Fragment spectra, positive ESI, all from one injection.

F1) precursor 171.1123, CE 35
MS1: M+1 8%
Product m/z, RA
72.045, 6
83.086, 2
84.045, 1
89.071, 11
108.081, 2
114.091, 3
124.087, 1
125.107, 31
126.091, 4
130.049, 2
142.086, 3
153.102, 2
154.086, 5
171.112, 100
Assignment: Composition C8H15N2O2+; not identified further. Retention 8.2 min.
Structure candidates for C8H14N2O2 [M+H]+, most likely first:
  1,5-diazecane-2,6-dione, O=C1CCCCNC(=O)CCN1, p=0.10
  other, p=0.90
Peaks:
  171.112 C8H15N2O2+ precursor
  154.086 C8H12NO2+ (NH3 lost)
  153.102 C8H13N2O+ (H2O lost)
  142.086 C7H12NO2+ (CH3N lost)
  126.091 C7H12NO+ (CH3NO lost)
  125.107 C7H13N2+ (CH2O2 lost)
  114.091 C6H12NO+ (C2H3NO lost)
  108.081 C7H10N+ (CH5NO2 lost)
  89.071 C3H9N2O+ (C5H6O lost)
  83.086 C6H11+ (C2H4N2O2 lost)
  72.045 C3H6NO+ (C5H9NO lost)

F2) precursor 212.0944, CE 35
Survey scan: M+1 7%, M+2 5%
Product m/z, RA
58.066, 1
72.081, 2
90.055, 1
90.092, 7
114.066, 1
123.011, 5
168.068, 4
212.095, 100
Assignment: Composition C7H18NO4S+; not identified further. Class: Organic sulfonic acids and derivatives. Retention 8.3 min.
Structure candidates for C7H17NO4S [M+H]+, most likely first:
  C[N+](C)(CCO)CCCS(=O)(=O)[O-], p=0.30
  other, p=0.70
Peaks:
  212.095 C7H18NO4S+ precursor
  168.068 C5H14NO3S+ (C2H4O lost)
  123.011 C3H7O3S+ (C4H11NO lost)
  90.092 C4H12NO+ (C3H6O3S lost)
  90.055 C3H8NO2+ (C4H10O2S lost)
  72.081 C4H10N+ (C3H8O4S lost)
  58.066 C3H8N+ (C4H10O4S lost)

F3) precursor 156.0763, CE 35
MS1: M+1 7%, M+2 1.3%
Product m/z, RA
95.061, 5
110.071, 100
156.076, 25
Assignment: Best structure, with high confidence: histidine, NC(Cc1c[nH]cn1)C(=O)O (C6H9N3O2, [M+H]+). Class: Carboxylic acids and derivatives. Retention 8.5 min.
Structure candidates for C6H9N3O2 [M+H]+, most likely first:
  histidine, NC(Cc1c[nH]cn1)C(=O)O, p=0.90
  other, p=0.10
Peaks:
  156.076 C6H10N3O2+ precursor
  110.071 C5H8N3+ histidine immonium
  95.061 C5H7N2+ (CH3NO2 lost)

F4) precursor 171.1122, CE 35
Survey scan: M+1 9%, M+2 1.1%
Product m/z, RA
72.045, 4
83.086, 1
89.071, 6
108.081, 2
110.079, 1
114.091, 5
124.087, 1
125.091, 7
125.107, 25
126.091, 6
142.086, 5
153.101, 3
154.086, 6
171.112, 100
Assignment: Composition C8H15N2O2+; not identified further. Retention 6.7 min.
Structure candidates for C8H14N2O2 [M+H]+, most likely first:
  1,5-diazecane-2,6-dione, O=C1CCCCNC(=O)CCN1, p=0.10
  other, p=0.90
Peaks:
  171.112 C8H15N2O2+ precursor
  154.086 C8H12NO2+ (NH3 lost)
  153.101 C8H13N2O+ (H2O lost)
  142.086 C7H12NO2+ (CH3N lost)
  126.091 C7H12NO+ (CH3NO lost)
  125.107 C7H13N2+ (CH2O2 lost)
  114.091 C6H12NO+ (C2H3NO lost)
  108.081 C7H10N+ (CH5NO2 lost)
  89.071 C3H9N2O+ (C5H6O lost)
  83.086 C6H11+ (C2H4N2O2 lost)
  72.045 C3H6NO+ (C5H9NO lost)

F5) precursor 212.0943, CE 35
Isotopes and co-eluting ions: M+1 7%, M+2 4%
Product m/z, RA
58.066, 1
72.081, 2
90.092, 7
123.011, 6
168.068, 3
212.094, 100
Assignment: Composition C7H18NO4S+; not identified further. Class: Organic sulfonic acids and derivatives. Retention 7.1 min.
Peaks:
  212.094 C7H18NO4S+ precursor
  168.068 C5H14NO3S+ (C2H4O lost)
  123.011 C3H7O3S+ (C4H11NO lost)
  90.092 C4H12NO+ (C3H6O3S lost)
  72.081 C4H10N+ (C3H8O4S lost)
  58.066 C3H8N+ (C4H10O4S lost)

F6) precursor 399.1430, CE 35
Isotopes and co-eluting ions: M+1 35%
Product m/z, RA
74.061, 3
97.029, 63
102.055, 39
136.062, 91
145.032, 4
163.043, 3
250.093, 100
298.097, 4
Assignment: Level 2: S-adenosyl-L-methionine | C15H22N6O5S | [M+H]+ | C[S+](CCC(N)C(=O)[O-])CC1OC(n2cnc3c(N)ncnc32)C(O)C1O. Class: 5-deoxyribonucleosides. Retention 8.8 min.
Peaks:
  298.097 C11H16N5O3S+ (C4H7NO2 lost)
  250.093 C10H12N5O3+ (*CC1OC(n2cnc3c(N)ncnc32)C(O)C1O)
  163.043 C6H11O3S+
  145.032 C6H9O2S+
  102.055 C4H8NO2+
  97.029 C5H5O2+
  74.061 C3H8NO+

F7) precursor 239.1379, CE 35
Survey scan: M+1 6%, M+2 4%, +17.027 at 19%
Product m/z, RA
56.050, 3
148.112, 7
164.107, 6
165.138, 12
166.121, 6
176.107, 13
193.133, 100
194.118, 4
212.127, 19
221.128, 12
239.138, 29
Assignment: Composition C12H19N2O3+; not identified further. Class: Carboxylic acids and derivatives. Retention 6.4 min.
Structure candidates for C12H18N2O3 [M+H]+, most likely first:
  O=C(O)C1C2CNCC(C2)C2CCCC(=O)N21, p=0.04
  2-amino-6-(2-formyl-5-methylpyrrol-1-yl)hexanoic acid, Cc1ccc(C=O)n1CCCCC(N)C(=O)O (in silico), p=0.04
  O=C(O)C1CC2(CN1)CC1(CCCC1)NC2=O, p=0.03
  other, p=0.89
Peaks:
  239.138 C12H19N2O3+ precursor
  221.128 C12H17N2O2+ (H2O lost)
  212.127 C11H18NO3+ (HCN lost)
  193.133 C11H17N2O+ (CH2O2 lost)
  176.107 C11H14NO+ (CH5NO2 lost)
  166.121 C10H16NO+ (C2H3NO2 lost)
  165.138 C10H17N2+ (C2H2O3 lost)
  164.107 C10H14NO+ (C2H5NO2 lost)
  148.112 C10H14N+ (C2H5NO3 lost)

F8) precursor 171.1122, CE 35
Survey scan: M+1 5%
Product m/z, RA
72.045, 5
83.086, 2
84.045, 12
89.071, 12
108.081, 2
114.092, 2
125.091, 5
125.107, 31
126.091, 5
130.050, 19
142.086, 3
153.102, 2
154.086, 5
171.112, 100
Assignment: Likely formula C8H14N2O2 ([M+H]+, ion C8H15N2O2+). Class: Carboxylic acids and derivatives. Retention 7.7 min.
Structure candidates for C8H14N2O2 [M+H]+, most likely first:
  2-(2-cyanoethylamino)-3-methylbutanoic acid, CC(C)C(NCCC#N)C(=O)O, p=0.07
  CC1=NCCCCC(C(=O)O)N1, p=0.06
  other, p=0.87
Peaks:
  171.112 C8H15N2O2+ precursor
  154.086 C8H12NO2+ (NH3 lost)
  153.102 C8H13N2O+ (H2O lost)
  142.086 C7H12NO2+ (CH3N lost)
  126.091 C7H12NO+ (CH3NO lost)
  125.107 C7H13N2+ (CH2O2 lost)
  114.092 C6H12NO+ (C2H3NO lost)
  108.081 C7H10N+ (CH5NO2 lost)
  89.071 C3H9N2O+ (C5H6O lost)
  84.045 C4H6NO+ (C4H9NO lost)
  83.086 C6H11+ (C2H4N2O2 lost)
  72.045 C3H6NO+ (C5H9NO lost)

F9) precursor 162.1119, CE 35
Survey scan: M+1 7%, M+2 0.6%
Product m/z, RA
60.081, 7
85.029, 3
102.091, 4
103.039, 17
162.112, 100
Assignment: Composition C7H16NO3+; not identified further. Retention 6.8 min.
Peaks:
  162.112 C7H16NO3+ precursor
  103.039 C4H7O3+ (C3H9N lost)
  102.091 C5H12NO+ (C2H4O2 lost)
  85.029 C4H5O2+ (C3H11NO lost)
  60.081 C3H10N+ (C4H6O3 lost)

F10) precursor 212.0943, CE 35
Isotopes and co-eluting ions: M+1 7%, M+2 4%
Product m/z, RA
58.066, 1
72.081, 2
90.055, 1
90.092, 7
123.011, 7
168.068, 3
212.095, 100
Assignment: Composition C7H18NO4S+; not identified further. Class: Organic sulfonic acids and derivatives. Retention 8.7 min.
Peaks:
  212.095 C7H18NO4S+ precursor
  168.068 C5H14NO3S+ (C2H4O lost)
  123.011 C3H7O3S+ (C4H11NO lost)
  90.092 C4H12NO+ (C3H6O3S lost)
  90.055 C3H8NO2+ (C4H10O2S lost)
  72.081 C4H10N+ (C3H8O4S lost)
  58.066 C3H8N+ (C4H10O4S lost)

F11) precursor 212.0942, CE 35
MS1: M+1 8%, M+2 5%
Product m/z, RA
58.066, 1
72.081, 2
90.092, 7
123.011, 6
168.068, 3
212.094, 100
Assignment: Composition C7H18NO4S+; not identified further. Class: Organic sulfonic acids and derivatives. Retention 7.9 min.
Peaks:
  212.094 C7H18NO4S+ precursor
  168.068 C5H14NO3S+ (C2H4O lost)
  123.011 C3H7O3S+ (C4H11NO lost)
  90.092 C4H12NO+ (C3H6O3S lost)
  72.081 C4H10N+ (C3H8O4S lost)
  58.066 C3H8N+ (C4H10O4S lost)

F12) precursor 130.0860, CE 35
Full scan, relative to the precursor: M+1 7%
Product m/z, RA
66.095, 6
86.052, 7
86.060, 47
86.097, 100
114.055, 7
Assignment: Composition C6H12NO2+; not identified further. Retention 6.5 min.
Peaks:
  114.055 C5H8NO2+ (CH4 lost)
  86.097 C5H12N+ (CO2 lost)
  86.060 C4H8NO+ (C2H4O lost)

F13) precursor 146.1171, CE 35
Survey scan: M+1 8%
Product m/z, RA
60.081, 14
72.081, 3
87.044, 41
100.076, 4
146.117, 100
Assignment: Composition C7H16NO2+; not identified further. Retention 6.6 min.
Structure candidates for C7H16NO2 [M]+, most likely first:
  Acetylcholine, CC(=O)OCC[N+](C)(C)C, p=0.41
  Deoxycarnitine, C[N+](C)(C)CCCC(=O)O, p=0.13
  other, p=0.46
Peaks:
  146.117 C7H16NO2+ precursor
  100.076 C5H10NO+ (C2H6O lost)
  87.044 C4H7O2+ (C3H9N lost)
  72.081 C4H10N+ (C3H6O2 lost)
  60.081 C3H10N+ (C4H6O2 lost)

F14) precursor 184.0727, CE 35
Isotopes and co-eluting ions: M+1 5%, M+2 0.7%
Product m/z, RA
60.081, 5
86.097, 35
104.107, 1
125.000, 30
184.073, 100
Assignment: Composition C5H15NO4P+; not identified further. May be an in-source fragment. Retention 8.3 min.
Peaks:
  184.073 C5H15NO4P+ precursor
  125.000 C2H6O4P+ (C3H9N lost)
  86.097 C5H12N+ (H3PO4 lost)
  60.081 C3H10N+ (C2H5O4P lost)

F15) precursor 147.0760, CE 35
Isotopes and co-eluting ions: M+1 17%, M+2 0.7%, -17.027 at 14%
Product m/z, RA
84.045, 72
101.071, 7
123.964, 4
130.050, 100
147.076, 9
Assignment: [M+H]+ of Glutamine (C5H10N2O3); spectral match. N=C(O)CCC(N)C(=O)O. Belongs to Organic acids and derivatives > Carboxylic acids and derivatives. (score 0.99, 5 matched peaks). Retention 8.7 min.
Peaks:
  147.076 C5H11N2O3+ precursor
  130.050 C5H8NO3+ (NH3 lost)
  101.071 C4H9N2O+ (CH2O2 lost)
  84.045 C4H6NO+ (CH5NO2 lost)

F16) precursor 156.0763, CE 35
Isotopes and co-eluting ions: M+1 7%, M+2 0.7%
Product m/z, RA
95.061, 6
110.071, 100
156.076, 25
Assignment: Best structure, with high confidence: histidine, NC(Cc1c[nH]cn1)C(=O)O (C6H9N3O2, [M+H]+). Class: Carboxylic acids and derivatives. Retention 8.9 min.
Structure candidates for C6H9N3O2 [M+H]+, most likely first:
  histidine, NC(Cc1c[nH]cn1)C(=O)O, p=0.91
  other, p=0.09
Peaks:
  156.076 C6H10N3O2+ precursor
  110.071 C5H8N3+ histidine immonium
  95.061 C5H7N2+ (CH3NO2 lost)

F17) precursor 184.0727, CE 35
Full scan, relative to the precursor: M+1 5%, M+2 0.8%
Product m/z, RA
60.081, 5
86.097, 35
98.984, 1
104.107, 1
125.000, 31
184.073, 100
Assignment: Composition C5H15NO4P+; not identified further. May be an in-source fragment. Retention 8.6 min.
Peaks:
  184.073 C5H15NO4P+ precursor
  125.000 C2H6O4P+ (C3H9N lost)
  86.097 C5H12N+ (H3PO4 lost)
  60.081 C3H10N+ (C2H5O4P lost)

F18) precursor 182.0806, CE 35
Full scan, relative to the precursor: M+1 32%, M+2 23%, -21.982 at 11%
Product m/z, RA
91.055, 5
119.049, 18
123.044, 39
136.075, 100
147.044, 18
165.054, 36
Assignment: Level 2: Tyrosine | C9H11NO3 | [M+H]+ | C(=O)(O)C(N)Cc1ccc(O)cc1. (Organic acids and derivatives > Carboxylic acids and derivatives). Retention 6.8 min.
Peaks:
  165.054 C9H9O3+ (NH3 lost)
  147.044 C9H7O2+ (H2O + NH3 lost)
  136.075 C8H10NO+ (CH2O2 lost)
  123.044 C7H7O2+ (C2H5NO lost)
  119.049 C8H7O+ (CH5NO2 lost)
  91.055 C7H7+ (C2H5NO3 lost)

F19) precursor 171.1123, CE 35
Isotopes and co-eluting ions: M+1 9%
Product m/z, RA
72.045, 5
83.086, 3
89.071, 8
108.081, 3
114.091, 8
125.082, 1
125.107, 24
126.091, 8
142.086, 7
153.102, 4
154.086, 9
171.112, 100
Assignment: Composition C8H15N2O2+; not identified further. Retention 8.9 min.
Peaks:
  171.112 C8H15N2O2+ precursor
  154.086 C8H12NO2+ (NH3 lost)
  153.102 C8H13N2O+ (H2O lost)
  142.086 C7H12NO2+ (CH3N lost)
  126.091 C7H12NO+ (CH3NO lost)
  125.107 C7H13N2+ (CH2O2 lost)
  114.091 C6H12NO+ (C2H3NO lost)
  108.081 C7H10N+ (CH5NO2 lost)
  89.071 C3H9N2O+ (C5H6O lost)
  83.086 C6H11+ (C2H4N2O2 lost)
  72.045 C3H6NO+ (C5H9NO lost)

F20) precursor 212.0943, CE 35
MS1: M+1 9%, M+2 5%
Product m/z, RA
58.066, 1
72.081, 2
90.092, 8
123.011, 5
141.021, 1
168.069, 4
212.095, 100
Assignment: Composition C7H18NO4S+; not identified further. Class: Organic sulfonic acids and derivatives. Retention 7.5 min.
Peaks:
  212.095 C7H18NO4S+ precursor
  168.069 C5H14NO3S+ (C2H4O lost)
  141.021 C3H9O4S+ (C4H9N lost)
  123.011 C3H7O3S+ (C4H11NO lost)
  90.092 C4H12NO+ (C3H6O3S lost)
  72.081 C4H10N+ (C3H8O4S lost)
  58.066 C3H8N+ (C4H10O4S lost)

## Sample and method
Species: Mus musculus
MS platform: Thermo Q Exactive Orbitrap
Preparation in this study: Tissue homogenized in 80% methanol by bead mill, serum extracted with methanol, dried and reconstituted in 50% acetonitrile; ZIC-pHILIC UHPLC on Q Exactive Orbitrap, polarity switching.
Sample: health: normal pregnancy (euglycemic); time: embryonic day 18; treatment: 13C-glucose infusion of dam for 3 hours; genotype: wild type dam; material: fetal brain
Title: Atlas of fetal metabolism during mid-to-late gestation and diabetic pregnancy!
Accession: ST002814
